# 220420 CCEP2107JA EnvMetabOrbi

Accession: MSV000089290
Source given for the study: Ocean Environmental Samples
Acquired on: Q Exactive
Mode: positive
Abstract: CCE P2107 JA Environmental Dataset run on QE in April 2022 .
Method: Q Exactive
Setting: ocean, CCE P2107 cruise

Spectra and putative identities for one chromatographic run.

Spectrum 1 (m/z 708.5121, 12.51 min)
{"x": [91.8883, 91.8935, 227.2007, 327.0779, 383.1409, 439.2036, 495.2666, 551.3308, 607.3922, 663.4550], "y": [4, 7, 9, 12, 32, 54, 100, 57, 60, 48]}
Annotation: No confident match or formula.

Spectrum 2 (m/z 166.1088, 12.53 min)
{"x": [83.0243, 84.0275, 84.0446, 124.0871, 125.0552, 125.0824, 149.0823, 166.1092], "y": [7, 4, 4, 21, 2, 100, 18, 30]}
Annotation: The ion is C7H12N5+.
Peaks: m/z 166.1092 C7H12N5+ (precursor) | m/z 149.0823 C7H9N4+ loss of NH3 | m/z 125.0824 C5H9N4+ loss of C2H3N | m/z 124.0871 C6H10N3+ loss of CH2N2

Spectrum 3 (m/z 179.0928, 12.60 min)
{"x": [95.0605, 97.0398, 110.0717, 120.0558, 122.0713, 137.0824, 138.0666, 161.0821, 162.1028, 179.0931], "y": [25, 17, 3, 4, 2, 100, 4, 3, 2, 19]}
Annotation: The ion is C8H11N4O+.
Peaks: m/z 179.0931 C8H11N4O+ (precursor) | m/z 138.0666 C6H8N3O+ loss of C2H3N | m/z 137.0824 C6H9N4+ loss of C2H2O | m/z 120.0558 C6H6N3+ loss of C2H5NO | m/z 97.0398 C4H5N2O+ loss of C4H6N2 | m/z 95.0605 C5H7N2+ loss of C3H4N2O

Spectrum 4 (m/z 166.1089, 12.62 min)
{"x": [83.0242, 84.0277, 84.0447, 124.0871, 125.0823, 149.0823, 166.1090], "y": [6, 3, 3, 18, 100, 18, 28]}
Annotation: The ion is C7H12N5+.
Peaks: m/z 166.1090 C7H12N5+ (precursor) | m/z 149.0823 C7H9N4+ loss of NH3 | m/z 125.0823 C5H9N4+ loss of C2H3N | m/z 124.0871 C6H10N3+ loss of CH2N2

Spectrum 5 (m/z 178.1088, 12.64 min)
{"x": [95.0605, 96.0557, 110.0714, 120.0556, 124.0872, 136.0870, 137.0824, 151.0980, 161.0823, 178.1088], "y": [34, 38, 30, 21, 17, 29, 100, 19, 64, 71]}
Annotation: The ion is C8H12N5+.
Peaks: m/z 178.1088 C8H12N5+ (precursor) | m/z 161.0823 C8H9N4+ loss of NH3 | m/z 151.0980 C7H11N4+ loss of HCN | m/z 137.0824 C6H9N4+ loss of C2H3N | m/z 136.0870 C7H10N3+ loss of CH2N2 | m/z 124.0872 C6H10N3+ loss of C2H2N2 | m/z 120.0556 C6H6N3+ loss of C2H6N2 | m/z 110.0714 C5H8N3+ loss of C3H4N2 | m/z 96.0557 C4H6N3+ loss of C4H6N2 | m/z 95.0605 C5H7N2+ loss of C3H5N3

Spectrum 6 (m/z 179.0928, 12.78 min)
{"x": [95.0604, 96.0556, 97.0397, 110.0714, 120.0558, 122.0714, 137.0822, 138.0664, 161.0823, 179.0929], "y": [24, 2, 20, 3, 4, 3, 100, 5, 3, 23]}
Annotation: The ion is C8H11N4O+.
Peaks: m/z 179.0929 C8H11N4O+ (precursor) | m/z 138.0664 C6H8N3O+ loss of C2H3N | m/z 137.0822 C6H9N4+ loss of C2H2O | m/z 97.0397 C4H5N2O+ loss of C4H6N2 | m/z 95.0604 C5H7N2+ loss of C3H4N2O

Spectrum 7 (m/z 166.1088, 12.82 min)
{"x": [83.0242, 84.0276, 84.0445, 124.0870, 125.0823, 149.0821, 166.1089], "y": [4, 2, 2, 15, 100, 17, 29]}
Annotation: The ion is C7H12N5+.
Peaks: m/z 166.1089 C7H12N5+ (precursor) | m/z 149.0821 C7H9N4+ loss of NH3 | m/z 125.0823 C5H9N4+ loss of C2H3N | m/z 124.0870 C6H10N3+ loss of CH2N2

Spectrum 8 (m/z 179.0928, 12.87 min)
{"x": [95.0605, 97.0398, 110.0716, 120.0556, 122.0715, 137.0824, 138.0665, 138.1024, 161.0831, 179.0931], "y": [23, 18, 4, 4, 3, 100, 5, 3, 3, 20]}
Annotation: The ion is C8H11N4O+.
Peaks: m/z 179.0931 C8H11N4O+ (precursor) | m/z 138.0665 C6H8N3O+ loss of C2H3N | m/z 137.0824 C6H9N4+ loss of C2H2O | m/z 97.0398 C4H5N2O+ loss of C4H6N2 | m/z 95.0605 C5H7N2+ loss of C3H4N2O

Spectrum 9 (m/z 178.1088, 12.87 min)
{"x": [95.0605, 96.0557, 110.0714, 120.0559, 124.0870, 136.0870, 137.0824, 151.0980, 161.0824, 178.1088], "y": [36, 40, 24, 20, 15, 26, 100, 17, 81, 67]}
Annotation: The ion is C8H12N5+.
Peaks: m/z 178.1088 C8H12N5+ (precursor) | m/z 161.0824 C8H9N4+ loss of NH3 | m/z 151.0980 C7H11N4+ loss of HCN | m/z 137.0824 C6H9N4+ loss of C2H3N | m/z 136.0870 C7H10N3+ loss of CH2N2 | m/z 124.0870 C6H10N3+ loss of C2H2N2 | m/z 120.0559 C6H6N3+ loss of C2H6N2 | m/z 110.0714 C5H8N3+ loss of C3H4N2 | m/z 96.0557 C4H6N3+ loss of C4H6N2 | m/z 95.0605 C5H7N2+ loss of C3H5N3

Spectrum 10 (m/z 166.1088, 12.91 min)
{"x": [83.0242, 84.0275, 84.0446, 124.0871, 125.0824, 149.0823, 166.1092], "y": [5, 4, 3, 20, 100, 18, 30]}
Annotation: The ion is C7H12N5+.
Peaks: m/z 166.1092 C7H12N5+ (precursor) | m/z 149.0823 C7H9N4+ loss of NH3 | m/z 125.0824 C5H9N4+ loss of C2H3N | m/z 124.0871 C6H10N3+ loss of CH2N2

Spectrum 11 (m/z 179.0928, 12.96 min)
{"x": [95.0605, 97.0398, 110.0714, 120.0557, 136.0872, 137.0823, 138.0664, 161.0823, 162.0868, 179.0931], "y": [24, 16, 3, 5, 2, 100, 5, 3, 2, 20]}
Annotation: The ion is C8H11N4O+.
Peaks: m/z 179.0931 C8H11N4O+ (precursor) | m/z 138.0664 C6H8N3O+ loss of C2H3N | m/z 137.0823 C6H9N4+ loss of C2H2O | m/z 120.0557 C6H6N3+ loss of C2H5NO | m/z 97.0398 C4H5N2O+ loss of C4H6N2 | m/z 95.0605 C5H7N2+ loss of C3H4N2O

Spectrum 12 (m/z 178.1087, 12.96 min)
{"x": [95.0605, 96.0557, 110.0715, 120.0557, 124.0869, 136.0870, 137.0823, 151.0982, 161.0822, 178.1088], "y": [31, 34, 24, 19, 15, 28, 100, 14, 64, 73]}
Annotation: The ion is C8H12N5+.
Peaks: m/z 178.1088 C8H12N5+ (precursor) | m/z 161.0822 C8H9N4+ loss of NH3 | m/z 151.0982 C7H11N4+ loss of HCN | m/z 137.0823 C6H9N4+ loss of C2H3N | m/z 136.0870 C7H10N3+ loss of CH2N2 | m/z 124.0869 C6H10N3+ loss of C2H2N2 | m/z 120.0557 C6H6N3+ loss of C2H6N2 | m/z 110.0715 C5H8N3+ loss of C3H4N2 | m/z 96.0557 C4H6N3+ loss of C4H6N2 | m/z 95.0605 C5H7N2+ loss of C3H5N3

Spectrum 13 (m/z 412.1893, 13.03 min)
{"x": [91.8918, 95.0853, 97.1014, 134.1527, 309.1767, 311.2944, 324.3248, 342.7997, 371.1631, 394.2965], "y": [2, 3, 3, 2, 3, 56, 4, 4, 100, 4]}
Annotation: No confident match or formula.

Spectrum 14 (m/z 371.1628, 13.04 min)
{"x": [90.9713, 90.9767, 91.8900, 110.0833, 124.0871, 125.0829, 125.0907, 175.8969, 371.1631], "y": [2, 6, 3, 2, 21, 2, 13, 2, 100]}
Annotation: No confident match or formula.

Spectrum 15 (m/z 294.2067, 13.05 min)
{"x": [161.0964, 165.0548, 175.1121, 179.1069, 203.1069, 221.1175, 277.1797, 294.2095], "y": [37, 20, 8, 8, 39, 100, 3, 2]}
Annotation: The ion is C17H28NO3+. Class: Benzene and substituted derivatives.
Peaks: m/z 294.2095 C17H28NO3+ (precursor) | m/z 221.1175 C13H17O3+ loss of C4H11N | m/z 179.1069 C11H15O2+ loss of C6H13NO | m/z 175.1121 C12H15O+ loss of C5H13NO2 | m/z 165.0548 C9H9O3+ loss of C8H19N | m/z 161.0964 C11H13O+ loss of C6H15NO2

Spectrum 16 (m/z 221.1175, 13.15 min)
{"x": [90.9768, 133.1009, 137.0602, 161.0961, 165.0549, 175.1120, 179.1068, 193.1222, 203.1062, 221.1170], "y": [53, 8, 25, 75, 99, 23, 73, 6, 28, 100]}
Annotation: The ion is C13H17O3+.
Peaks: m/z 221.1170 C13H17O3+ (precursor) | m/z 203.1062 C13H15O2+ loss of H2O | m/z 193.1222 C12H17O2+ loss of CO | m/z 179.1068 C11H15O2+ loss of C2H2O | m/z 175.1120 C12H15O+ loss of CH2O2 | m/z 165.0549 C9H9O3+ loss of C4H8 | m/z 161.0961 C11H13O+ loss of C2H4O2 | m/z 137.0602 C8H9O2+ loss of C5H8O | m/z 133.1009 C10H13+ loss of C3H4O3

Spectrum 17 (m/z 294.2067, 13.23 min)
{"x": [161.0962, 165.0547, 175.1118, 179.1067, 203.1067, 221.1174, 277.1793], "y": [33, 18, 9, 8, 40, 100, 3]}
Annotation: The ion is C17H28NO3+. Class: Benzene and substituted derivatives.
Peaks: m/z 221.1174 C13H17O3+ loss of C4H11N | m/z 179.1067 C11H15O2+ loss of C6H13NO | m/z 175.1118 C12H15O+ loss of C5H13NO2 | m/z 165.0547 C9H9O3+ loss of C8H19N | m/z 161.0962 C11H13O+ loss of C6H15NO2

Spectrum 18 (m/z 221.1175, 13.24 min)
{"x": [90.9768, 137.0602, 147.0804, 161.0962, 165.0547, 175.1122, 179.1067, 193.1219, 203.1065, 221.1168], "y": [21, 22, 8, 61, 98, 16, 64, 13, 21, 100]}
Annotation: The ion is C13H17O3+.
Peaks: m/z 221.1168 C13H17O3+ (precursor) | m/z 203.1065 C13H15O2+ loss of H2O | m/z 193.1219 C12H17O2+ loss of CO | m/z 179.1067 C11H15O2+ loss of C2H2O | m/z 175.1122 C12H15O+ loss of CH2O2 | m/z 165.0547 C9H9O3+ loss of C4H8 | m/z 161.0962 C11H13O+ loss of C2H4O2 | m/z 147.0804 C10H11O+ loss of C3H6O2 | m/z 137.0602 C8H9O2+ loss of C5H8O

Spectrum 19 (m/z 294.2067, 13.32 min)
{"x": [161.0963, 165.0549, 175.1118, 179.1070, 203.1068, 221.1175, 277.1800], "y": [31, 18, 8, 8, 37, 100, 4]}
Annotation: The ion is C17H28NO3+. Class: Benzene and substituted derivatives.
Peaks: m/z 277.1800 C17H25O3+ loss of NH3 | m/z 221.1175 C13H17O3+ loss of C4H11N | m/z 179.1070 C11H15O2+ loss of C6H13NO | m/z 175.1118 C12H15O+ loss of C5H13NO2 | m/z 165.0549 C9H9O3+ loss of C8H19N | m/z 161.0963 C11H13O+ loss of C6H15NO2

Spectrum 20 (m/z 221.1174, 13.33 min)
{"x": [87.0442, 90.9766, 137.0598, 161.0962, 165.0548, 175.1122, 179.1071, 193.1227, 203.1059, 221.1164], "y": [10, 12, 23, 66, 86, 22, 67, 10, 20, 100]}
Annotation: The ion is C13H17O3+.
Peaks: m/z 221.1164 C13H17O3+ (precursor) | m/z 203.1059 C13H15O2+ loss of H2O | m/z 193.1227 C12H17O2+ loss of CO | m/z 179.1071 C11H15O2+ loss of C2H2O | m/z 175.1122 C12H15O+ loss of CH2O2 | m/z 165.0548 C9H9O3+ loss of C4H8 | m/z 161.0962 C11H13O+ loss of C2H4O2 | m/z 137.0598 C8H9O2+ loss of C5H8O | m/z 87.0442 C4H7O2+ loss of C9H10O

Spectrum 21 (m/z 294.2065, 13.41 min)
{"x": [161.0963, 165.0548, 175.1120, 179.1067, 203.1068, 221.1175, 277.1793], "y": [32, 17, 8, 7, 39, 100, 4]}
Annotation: The ion is C17H28NO3+. Class: Benzene and substituted derivatives.
Peaks: m/z 277.1793 C17H25O3+ loss of NH3 | m/z 221.1175 C13H17O3+ loss of C4H11N | m/z 179.1067 C11H15O2+ loss of C6H13NO | m/z 175.1120 C12H15O+ loss of C5H13NO2 | m/z 165.0548 C9H9O3+ loss of C8H19N | m/z 161.0963 C11H13O+ loss of C6H15NO2

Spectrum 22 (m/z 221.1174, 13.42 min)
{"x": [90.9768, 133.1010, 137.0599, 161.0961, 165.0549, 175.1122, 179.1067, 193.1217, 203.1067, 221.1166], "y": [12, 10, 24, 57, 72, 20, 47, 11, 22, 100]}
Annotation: The ion is C13H17O3+.
Peaks: m/z 221.1166 C13H17O3+ (precursor) | m/z 203.1067 C13H15O2+ loss of H2O | m/z 193.1217 C12H17O2+ loss of CO | m/z 179.1067 C11H15O2+ loss of C2H2O | m/z 175.1122 C12H15O+ loss of CH2O2 | m/z 165.0549 C9H9O3+ loss of C4H8 | m/z 161.0961 C11H13O+ loss of C2H4O2 | m/z 137.0599 C8H9O2+ loss of C5H8O | m/z 133.1010 C10H13+ loss of C3H4O3

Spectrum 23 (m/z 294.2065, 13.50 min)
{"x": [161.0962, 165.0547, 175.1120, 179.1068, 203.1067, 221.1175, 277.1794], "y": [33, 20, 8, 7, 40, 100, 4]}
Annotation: The ion is C17H28NO3+. Class: Benzene and substituted derivatives.
Peaks: m/z 277.1794 C17H25O3+ loss of NH3 | m/z 221.1175 C13H17O3+ loss of C4H11N | m/z 179.1068 C11H15O2+ loss of C6H13NO | m/z 175.1120 C12H15O+ loss of C5H13NO2 | m/z 165.0547 C9H9O3+ loss of C8H19N | m/z 161.0962 C11H13O+ loss of C6H15NO2

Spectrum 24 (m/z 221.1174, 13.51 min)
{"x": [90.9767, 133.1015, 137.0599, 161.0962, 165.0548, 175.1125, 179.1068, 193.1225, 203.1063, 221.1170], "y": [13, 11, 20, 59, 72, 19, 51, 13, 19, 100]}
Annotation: The ion is C13H17O3+.
Peaks: m/z 221.1170 C13H17O3+ (precursor) | m/z 203.1063 C13H15O2+ loss of H2O | m/z 193.1225 C12H17O2+ loss of CO | m/z 179.1068 C11H15O2+ loss of C2H2O | m/z 175.1125 C12H15O+ loss of CH2O2 | m/z 165.0548 C9H9O3+ loss of C4H8 | m/z 161.0962 C11H13O+ loss of C2H4O2 | m/z 137.0599 C8H9O2+ loss of C5H8O | m/z 133.1015 C10H13+ loss of C3H4O3

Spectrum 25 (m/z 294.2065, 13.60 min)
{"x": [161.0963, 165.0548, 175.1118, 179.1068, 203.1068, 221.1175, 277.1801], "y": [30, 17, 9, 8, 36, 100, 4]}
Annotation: The ion is C17H28NO3+.
Peaks: m/z 277.1801 C17H25O3+ loss of NH3 | m/z 221.1175 C13H17O3+ loss of C4H11N | m/z 179.1068 C11H15O2+ loss of C6H13NO | m/z 175.1118 C12H15O+ loss of C5H13NO2 | m/z 165.0548 C9H9O3+ loss of C8H19N | m/z 161.0963 C11H13O+ loss of C6H15NO2

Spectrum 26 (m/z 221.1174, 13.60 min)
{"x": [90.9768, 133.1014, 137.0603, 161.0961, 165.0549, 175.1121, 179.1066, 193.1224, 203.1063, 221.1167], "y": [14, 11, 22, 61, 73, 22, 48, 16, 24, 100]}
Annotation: The ion is C13H17O3+.
Peaks: m/z 221.1167 C13H17O3+ (precursor) | m/z 203.1063 C13H15O2+ loss of H2O | m/z 193.1224 C12H17O2+ loss of CO | m/z 179.1066 C11H15O2+ loss of C2H2O | m/z 175.1121 C12H15O+ loss of CH2O2 | m/z 165.0549 C9H9O3+ loss of C4H8 | m/z 161.0961 C11H13O+ loss of C2H4O2 | m/z 137.0603 C8H9O2+ loss of C5H8O | m/z 133.1014 C10H13+ loss of C3H4O3

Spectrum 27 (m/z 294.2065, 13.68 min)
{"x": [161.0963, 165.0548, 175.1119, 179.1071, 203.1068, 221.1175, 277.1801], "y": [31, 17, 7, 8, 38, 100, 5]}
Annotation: The ion is C17H28NO3+. Class: Benzene and substituted derivatives.
Peaks: m/z 277.1801 C17H25O3+ loss of NH3 | m/z 221.1175 C13H17O3+ loss of C4H11N | m/z 179.1071 C11H15O2+ loss of C6H13NO | m/z 175.1119 C12H15O+ loss of C5H13NO2 | m/z 165.0548 C9H9O3+ loss of C8H19N | m/z 161.0963 C11H13O+ loss of C6H15NO2

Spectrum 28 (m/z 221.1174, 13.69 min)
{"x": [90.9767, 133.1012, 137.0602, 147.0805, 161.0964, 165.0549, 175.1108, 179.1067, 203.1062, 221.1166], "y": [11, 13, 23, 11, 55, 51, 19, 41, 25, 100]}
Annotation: The ion is C13H17O3+.
Peaks: m/z 221.1166 C13H17O3+ (precursor) | m/z 203.1062 C13H15O2+ loss of H2O | m/z 179.1067 C11H15O2+ loss of C2H2O | m/z 165.0549 C9H9O3+ loss of C4H8 | m/z 161.0964 C11H13O+ loss of C2H4O2 | m/z 147.0805 C10H11O+ loss of C3H6O2 | m/z 137.0602 C8H9O2+ loss of C5H8O | m/z 133.1012 C10H13+ loss of C3H4O3

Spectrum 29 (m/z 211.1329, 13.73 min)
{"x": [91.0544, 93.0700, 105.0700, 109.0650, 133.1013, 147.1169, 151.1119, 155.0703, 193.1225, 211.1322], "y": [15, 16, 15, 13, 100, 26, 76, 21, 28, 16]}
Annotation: Jasmonic acid, C12H18O3, [M+H]+, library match (level 2). SMILES CCC=CCC1C(=O)CCC1CC(=O)O.
Peaks: m/z 211.1322 C12H19O3+ (precursor) | m/z 193.1225 C12H17O2+ loss of H2O | m/z 155.0703 C8H11O3+ (*CC1C(=O)CCC1CC(=O)O) | m/z 151.1119 C10H15O+ (*C1CCC(=O)C1CC=CCC) | m/z 147.1169 C11H15+ loss of CH2O2 + H2O | m/z 133.1013 C10H13+ loss of C2H6O3 | m/z 109.0650 C7H9O+ loss of C5H10O2 | m/z 105.0700 C8H9+ loss of C4H10O3 | m/z 93.0700 C7H9+ loss of C5H10O3 | m/z 91.0544 C7H7+ loss of C5H12O3

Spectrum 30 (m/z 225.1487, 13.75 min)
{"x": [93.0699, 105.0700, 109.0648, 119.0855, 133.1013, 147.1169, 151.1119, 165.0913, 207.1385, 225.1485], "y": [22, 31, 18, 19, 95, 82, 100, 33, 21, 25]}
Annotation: Likely formula C13H20O3 ([M+H]+, ion C13H21O3+).
Peaks: m/z 225.1485 C13H21O3+ (precursor) | m/z 207.1385 C13H19O2+ loss of H2O | m/z 165.0913 C10H13O2+ loss of C3H8O | m/z 151.1119 C10H15O+ loss of C3H6O2 | m/z 147.1169 C11H15+ loss of C2H6O3 | m/z 133.1013 C10H13+ loss of C3H8O3 | m/z 119.0855 C9H11+ loss of C4H10O3 | m/z 109.0648 C7H9O+ loss of C6H12O2 | m/z 105.0700 C8H9+ loss of C5H12O3 | m/z 93.0699 C7H9+ loss of C6H12O3
Possible structures for C13H20O3 [M+H]+ (probability): Methyl jasmonate, CCC=CCC1C(=O)CCC1CC(=O)OC: 0.22 | something else: 0.78

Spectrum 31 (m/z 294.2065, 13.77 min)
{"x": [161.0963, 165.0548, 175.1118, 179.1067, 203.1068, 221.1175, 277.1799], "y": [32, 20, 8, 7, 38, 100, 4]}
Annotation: The ion is C17H28NO3+. Class: Benzene and substituted derivatives.
Peaks: m/z 221.1175 C13H17O3+ loss of C4H11N | m/z 179.1067 C11H15O2+ loss of C6H13NO | m/z 175.1118 C12H15O+ loss of C5H13NO2 | m/z 165.0548 C9H9O3+ loss of C8H19N | m/z 161.0963 C11H13O+ loss of C6H15NO2

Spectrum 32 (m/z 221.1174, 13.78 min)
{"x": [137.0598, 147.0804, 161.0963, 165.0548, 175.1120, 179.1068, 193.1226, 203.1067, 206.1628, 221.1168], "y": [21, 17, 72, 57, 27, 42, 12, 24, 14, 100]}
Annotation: The ion is C13H17O3+.
Peaks: m/z 221.1168 C13H17O3+ (precursor) | m/z 203.1067 C13H15O2+ loss of H2O | m/z 193.1226 C12H17O2+ loss of CO | m/z 179.1068 C11H15O2+ loss of C2H2O | m/z 175.1120 C12H15O+ loss of CH2O2 | m/z 165.0548 C9H9O3+ loss of C4H8 | m/z 161.0963 C11H13O+ loss of C2H4O2 | m/z 147.0804 C10H11O+ loss of C3H6O2 | m/z 137.0598 C8H9O2+ loss of C5H8O

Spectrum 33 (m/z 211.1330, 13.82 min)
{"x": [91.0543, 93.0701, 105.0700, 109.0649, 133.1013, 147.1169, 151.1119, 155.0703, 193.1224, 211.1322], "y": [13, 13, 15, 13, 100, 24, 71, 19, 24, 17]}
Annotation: [M+H]+, C12H18O3, CCC=CCC1C(=O)CCC1CC(=O)O, Jasmonic acid [level 2].
Peaks: m/z 211.1322 C12H19O3+ (precursor) | m/z 193.1224 C12H17O2+ loss of H2O | m/z 155.0703 C8H11O3+ (*CC1C(=O)CCC1CC(=O)O) | m/z 151.1119 C10H15O+ (*C1CCC(=O)C1CC=CCC) | m/z 147.1169 C11H15+ loss of CH2O2 + H2O | m/z 133.1013 C10H13+ loss of C2H6O3 | m/z 109.0649 C7H9O+ loss of C5H10O2 | m/z 105.0700 C8H9+ loss of C4H10O3 | m/z 93.0701 C7H9+ loss of C5H10O3 | m/z 91.0543 C7H7+ loss of C5H12O3

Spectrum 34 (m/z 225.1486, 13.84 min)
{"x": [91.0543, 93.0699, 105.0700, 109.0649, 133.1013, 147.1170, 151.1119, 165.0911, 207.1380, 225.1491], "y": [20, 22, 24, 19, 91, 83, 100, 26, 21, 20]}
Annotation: Likely formula C13H20O3 ([M+H]+, ion C13H21O3+).
Peaks: m/z 225.1491 C13H21O3+ (precursor) | m/z 207.1380 C13H19O2+ loss of H2O | m/z 165.0911 C10H13O2+ loss of C3H8O | m/z 151.1119 C10H15O+ loss of C3H6O2 | m/z 147.1170 C11H15+ loss of C2H6O3 | m/z 133.1013 C10H13+ loss of C3H8O3 | m/z 109.0649 C7H9O+ loss of C6H12O2 | m/z 105.0700 C8H9+ loss of C5H12O3 | m/z 93.0699 C7H9+ loss of C6H12O3 | m/z 91.0543 C7H7+ loss of C6H14O3
Possible structures for C13H20O3 [M+H]+ (probability): Methyl jasmonate, CCC=CCC1C(=O)CCC1CC(=O)OC: 0.22 | something else: 0.78

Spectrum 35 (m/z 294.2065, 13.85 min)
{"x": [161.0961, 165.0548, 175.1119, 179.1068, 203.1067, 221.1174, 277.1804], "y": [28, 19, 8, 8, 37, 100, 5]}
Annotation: The ion is C17H28NO3+. Class: Benzene and substituted derivatives.
Peaks: m/z 277.1804 C17H25O3+ loss of NH3 | m/z 221.1174 C13H17O3+ loss of C4H11N | m/z 179.1068 C11H15O2+ loss of C6H13NO | m/z 175.1119 C12H15O+ loss of C5H13NO2 | m/z 165.0548 C9H9O3+ loss of C8H19N | m/z 161.0961 C11H13O+ loss of C6H15NO2

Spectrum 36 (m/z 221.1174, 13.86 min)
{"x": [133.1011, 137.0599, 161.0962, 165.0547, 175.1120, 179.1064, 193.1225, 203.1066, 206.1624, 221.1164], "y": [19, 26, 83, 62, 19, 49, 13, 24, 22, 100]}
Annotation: The ion is C13H17O3+.
Peaks: m/z 221.1164 C13H17O3+ (precursor) | m/z 203.1066 C13H15O2+ loss of H2O | m/z 193.1225 C12H17O2+ loss of CO | m/z 179.1064 C11H15O2+ loss of C2H2O | m/z 175.1120 C12H15O+ loss of CH2O2 | m/z 165.0547 C9H9O3+ loss of C4H8 | m/z 161.0962 C11H13O+ loss of C2H4O2 | m/z 137.0599 C8H9O2+ loss of C5H8O | m/z 133.1011 C10H13+ loss of C3H4O3

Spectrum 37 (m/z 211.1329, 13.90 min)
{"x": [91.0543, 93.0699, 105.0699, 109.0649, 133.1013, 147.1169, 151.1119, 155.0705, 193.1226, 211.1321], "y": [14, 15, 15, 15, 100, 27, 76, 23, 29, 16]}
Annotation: C12H18O3, seen as [M+H]+. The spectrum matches Jasmonic acid, CCC=CCC1C(=O)CCC1CC(=O)O (MSI level 2).
Peaks: m/z 211.1321 C12H19O3+ (precursor) | m/z 193.1226 C12H17O2+ loss of H2O | m/z 155.0705 C8H11O3+ (*CC1C(=O)CCC1CC(=O)O) | m/z 151.1119 C10H15O+ (*C1CCC(=O)C1CC=CCC) | m/z 147.1169 C11H15+ loss of CH2O2 + H2O | m/z 133.1013 C10H13+ loss of C2H6O3 | m/z 109.0649 C7H9O+ loss of C5H10O2 | m/z 105.0699 C8H9+ loss of C4H10O3 | m/z 93.0699 C7H9+ loss of C5H10O3 | m/z 91.0543 C7H7+ loss of C5H12O3

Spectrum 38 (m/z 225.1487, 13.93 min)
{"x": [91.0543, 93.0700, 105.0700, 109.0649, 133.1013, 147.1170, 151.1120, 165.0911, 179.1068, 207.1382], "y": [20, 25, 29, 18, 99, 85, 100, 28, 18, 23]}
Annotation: Likely formula C13H20O3 ([M+H]+, ion C13H21O3+).
Peaks: m/z 207.1382 C13H19O2+ loss of H2O | m/z 179.1068 C11H15O2+ loss of C2H6O | m/z 165.0911 C10H13O2+ loss of C3H8O | m/z 151.1120 C10H15O+ loss of C3H6O2 | m/z 147.1170 C11H15+ loss of C2H6O3 | m/z 133.1013 C10H13+ loss of C3H8O3 | m/z 109.0649 C7H9O+ loss of C6H12O2 | m/z 105.0700 C8H9+ loss of C5H12O3 | m/z 93.0700 C7H9+ loss of C6H12O3 | m/z 91.0543 C7H7+ loss of C6H14O3
Possible structures for C13H20O3 [M+H]+ (probability): Methyl jasmonate, CCC=CCC1C(=O)CCC1CC(=O)OC: 0.22 | something else: 0.78
